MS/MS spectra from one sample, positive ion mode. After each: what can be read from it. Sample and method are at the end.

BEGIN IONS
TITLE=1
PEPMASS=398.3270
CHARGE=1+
60.0813 13 C3H10N+
85.0286 100 C4H5O2+
86.0319 4
296.2952 14 C19H38NO+
398.3270 33 precursor
END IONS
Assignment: acylcarnitine; CAR 16:1; C23H43NO4; [M+H]+. Retention time: 5.1 min.

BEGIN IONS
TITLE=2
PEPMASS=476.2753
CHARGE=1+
86.0967 13
95.0856 14 C7H11+
109.1013 14 C8H13+
120.9663 18
149.0964 21
151.0755 20
191.1068 13
195.0029 14 C3H9NaO6P+
306.2786 13
313.2741 46 C19H37O3+
415.2224 31 C19H37NaO6P+ (loss of C2H7NO)
433.2331 100 C19H39NaO7P+ (loss of C2H5N)
434.2362 19
476.2744 17 precursor
END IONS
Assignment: Level 3: C21H44NO7P | [M+Na]+ | LPE 16:0 or isomer. Compound class: lysophosphatidylethanolamine. Retention time: 5.1 min.

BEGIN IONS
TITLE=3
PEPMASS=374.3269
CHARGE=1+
67.0546 14 C5H7+
69.0702 13 C5H9+
81.0701 21 C6H9+
86.0603 23 C4H8NO+
90.0551 17 C3H8NO2+
95.0857 16 C7H11+
105.0338 24 C7H5O+
109.1013 17 C8H13+
132.0656 44 C5H10NO3+
163.0755 36
177.0912 23
278.2483 100 C18H32NO+ (loss of C3H12O3)
356.3167 25 C21H42NO3+ (loss of H2O)
374.3269 32 precursor
END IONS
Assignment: Ion C21H44NO4+, likely [M+H]+ of C21H43NO4; structure open. Likely class: Carboxylic acids and derivatives. (p = 0.96). Retention time: 5.1 min.
Structure candidates for C21H43NO4 [M+H]+, most likely first: 0.12 CCCCCCCCCCCCCCCC(O)C(CO)NC(C)C(=O)O (in silico) | 0.03 CCCCCCCCCCCCCCCCC(O)CNC(CO)C(=O)O (in silico) | 0.85 none of these

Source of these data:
Source: Mus musculus
Instrument: Q Exactive
Preparation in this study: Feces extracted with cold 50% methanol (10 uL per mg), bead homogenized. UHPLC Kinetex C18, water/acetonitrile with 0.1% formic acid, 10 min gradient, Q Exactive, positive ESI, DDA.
Material: feces
Method: C18 positive mode DDA Q Exactive
Dataset: Maternal Infant Mouse Antibiotics
Tags: antibiotics, milk
MassIVE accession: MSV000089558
